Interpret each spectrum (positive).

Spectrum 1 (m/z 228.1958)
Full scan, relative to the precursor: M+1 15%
53.0388 = 25 <C4H5+>; 55.0546 = 34 <C4H7+>; 67.0546 = 60 <C5H7+>; 69.0699 = 28 <C5H9+>; 81.0701 = 52 <C6H9+>; 83.0856 = 30 <C6H11+>; 95.0493 = 100 <C6H7O+>; 95.0856 = 80 <C7H11+>; 105.0454 = 30; 109.1011 = 29 <C8H13+>; 114.1145 = 25; 116.0915 = 24; 141.0008 = 63; 170.0277 = 65; 175.1500 = 34; 193.1591 = 34 <C13H21O+>; 228.1962 = 27 <C13H26NO2+ (precursor)>
Assignment: The ion is C13H26NO2+. Eluted at 2.9 min. CE 57.

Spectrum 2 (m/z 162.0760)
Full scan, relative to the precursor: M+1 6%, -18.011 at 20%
70.0652 = 11 <C4H8N+>; 72.0442 = 19 <C3H6NO+>; 73.0286 = 37 <C3H5O2+>; 84.9254 = 8; 88.0756 = 10 <C4H10NO+>; 116.0706 = 100 <C5H10NO2+>
Assignment: C6H12NO4+; most likely C6H11NO4 as [M+H]+. No structure assigned. Eluted at 2.9 min. CE 57.

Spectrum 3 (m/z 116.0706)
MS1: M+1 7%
60.0446 = 26 <C2H6NO+>; 67.0538 = 7; 70.0652 = 100 <C4H8N+>; 72.0443 = 24 <C3H6NO+>; 74.0964 = 9; 116.0709 = 82 <C5H10NO2+ (precursor)>
Assignment: C5H10NO2+; most likely C5H9NO2 as [M+H]+. No structure assigned. Eluted at 2.9 min. CE 57.
Ranked candidates for C5H9NO2 [M+H]+: Proline, O=C(O)C1CCCN1, p=18% | none of these, p=82%

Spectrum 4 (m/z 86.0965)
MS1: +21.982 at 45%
58.0653 = 11 <C3H8N+>; 69.0700 = 11 <C5H9+>; 71.0858 = 5; 86.0965 = 100 <C5H12N+ (precursor)>
Assignment: The ion is C5H12N+. Possibly formed in the source. Eluted at 2.9 min. CE 57.

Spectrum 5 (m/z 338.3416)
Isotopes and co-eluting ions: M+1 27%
55.0545 = 37 <C4H7+>; 57.0701 = 22 <C4H9+>; 67.0541 = 11 <C5H7+>; 69.0699 = 31 <C5H9+>; 71.0854 = 9 <C5H11+>; 79.0542 = 11 <C6H7+>; 81.0698 = 20 <C6H9+>; 83.0854 = 20 <C6H11+>; 95.0854 = 13 <C7H11+>; 97.0650 = 12 <C6H9O+>; 97.1013 = 16 <C7H13+>; 109.1009 = 8 <C8H13+>; 111.1164 = 8 <C8H15+>; 127.9037 = 7; 192.2080 = 6; 201.1207 = 6; 303.3053 = 17 <C22H39+>; 321.3150 = 28 <C22H41O+>; 338.3410 = 100 <C22H44NO+ (precursor)>
Assignment: The ion is C22H44NO+. Eluted at 2.9 min. CE 57.

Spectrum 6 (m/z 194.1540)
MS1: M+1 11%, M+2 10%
55.0180 = 1 <C3H3O+>; 55.0545 = 2 <C4H7+>; 56.0496 = 1 <C3H6N+>; 67.0543 = 4 <C5H7+>; 70.0652 = 3 <C4H8N+>; 79.0541 = 2 <C6H7+>; 81.0700 = 3 <C6H9+>; 84.0444 = 2 <C4H6NO+>; 84.0807 = 2 <C5H10N+>; 91.0543 = 2 <C7H7+>; 93.0700 = 2 <C7H9+>; 95.0492 = 1 <C6H7O+>; 95.0855 = 2 <C7H11+>; 96.0809 = 1 <C6H10N+>; 98.0602 = 3 <C5H8NO+>; 98.0965 = 1 <C6H12N+>; 105.0705 = 1 <C8H9+>; 107.0852 = 1 <C8H11+>; 110.0966 = 1 <C7H12N+>; 121.1005 = 1 <C9H13+>; 138.0909 = 1 <C8H12NO+>; 194.1539 = 100 <C12H20NO+ (precursor)>
Assignment: C12H20NO+; most likely C12H19NO as [M+H]+. No structure assigned. Eluted at 2.9 min. CE 57.
Ranked candidates for C12H19NO [M+H]+: 1-azatricyclo[7.3.1.05,13]tridecan-2-one, O=C1CCC2CCCC3CCCN1C32, p=15% | 4-methyl-9-azatricyclo[7.3.0.03,5]dodecan-8-one, CC1C2CCC(=O)N3CCCC3CC12, p=6% | C=CCC1CCCC(=O)N2CCCC12, p=5% | none of these, p=74%

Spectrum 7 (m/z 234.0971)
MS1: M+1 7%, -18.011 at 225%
68.9861 = 2; 70.0652 = 4 <C4H8N+>; 73.0285 = 100 <C3H5O2+>; 103.9412 = 2; 188.0919 = 37 <C8H14NO4+>; 234.0974 = 37 <C9H16NO6+ (precursor)>
Assignment: The ion is C9H16NO6+. Eluted at 2.9 min. CE 57.

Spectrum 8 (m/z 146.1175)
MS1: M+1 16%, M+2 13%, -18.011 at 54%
85.0886 = 31; 100.1122 = 100 <C6H14N+>; 128.1432 = 44
Assignment: The ion is C7H16NO2+. Likely class: Carboxylic acids and derivatives. Eluted at 2.9 min. CE 57.

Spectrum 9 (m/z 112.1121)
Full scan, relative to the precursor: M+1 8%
55.0546 = 9 <C4H7+>; 67.0544 = 27 <C5H7+>; 93.0698 = 7; 95.0855 = 100 <C7H11+>; 112.1120 = 96 <C7H14N+ (precursor)>
Assignment: The ion is C7H14N+. Eluted at 2.9 min. CE 57.

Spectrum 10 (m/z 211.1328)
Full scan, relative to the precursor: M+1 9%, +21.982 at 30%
81.0698 = 11 <C6H9+>; 105.0331 = 13 <C7H5O+>; 123.0807 = 57 <C8H11O+>; 149.0594 = 9 <C9H9O2+>; 153.0907 = 24 <C9H13O2+>; 193.1590 = 9; 211.1328 = 100 <C12H19O3+ (precursor)>
Assignment: The ion is C12H19O3+. Eluted at 2.9 min. CE 57.

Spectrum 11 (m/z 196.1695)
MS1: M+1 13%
53.0389 = 1 <C4H5+>; 55.0180 = 1 <C3H3O+>; 55.0544 = 6 <C4H7+>; 56.0498 = 1 <C3H6N+>; 65.0386 = 1 <C5H5+>; 67.0543 = 7 <C5H7+>; 69.0700 = 3 <C5H9+>; 70.0651 = 1 <C4H8N+>; 79.0542 = 3 <C6H7+>; 81.0699 = 5 <C6H9+>; 83.0853 = 1 <C6H11+>; 84.0444 = 4 <C4H6NO+>; 84.0807 = 1 <C5H10N+>; 91.0543 = 2 <C7H7+>; 93.0698 = 1 <C7H9+>; 95.0856 = 5 <C7H11+>; 97.0648 = 1 <C6H9O+>; 105.0699 = 1 <C8H9+>; 107.0851 = 1 <C8H11+>; 119.0854 = 1 <C9H11+>; 149.1319 = 1 <C11H17+>; 196.1695 = 100 <C12H22NO+ (precursor)>
Assignment: C12H22NO+; most likely C12H21NO as [M+H]+. No structure assigned. Eluted at 2.9 min. CE 57.
Ranked candidates for C12H21NO [M+H]+: 5-[(E)-oct-1-enyl]pyrrolidin-2-one, CCCCCCC=CC1CCC(=O)N1, p=16% | none of these, p=84%

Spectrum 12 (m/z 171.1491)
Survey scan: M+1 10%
55.0546 = 30 <C4H7+>; 68.0326 = 4; 72.0445 = 96 <C3H6NO+>; 83.0854 = 15 <C6H11+>; 85.0800 = 5; 89.0709 = 67 <C3H9N2O+>; 104.9042 = 7; 171.1494 = 100 <C9H19N2O+ (precursor)>
Assignment: C9H19N2O+; most likely C9H18N2O as [M+H]+. No structure assigned. Eluted at 2.9 min. CE 57.
Ranked candidates for C9H18N2O [M+H]+: 3-Cyclohexyl-1,1-dimethylurea, CN(C)C(=O)NC1CCCCC1, p=28% | none of these, p=72%

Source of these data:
MS platform: Thermo Q Exactive HF hybrid Orbitrap
Study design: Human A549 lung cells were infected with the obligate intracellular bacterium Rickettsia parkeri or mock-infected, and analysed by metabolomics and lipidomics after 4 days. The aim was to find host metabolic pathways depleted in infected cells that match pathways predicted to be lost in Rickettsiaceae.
Sample metadata: run type: blank
Data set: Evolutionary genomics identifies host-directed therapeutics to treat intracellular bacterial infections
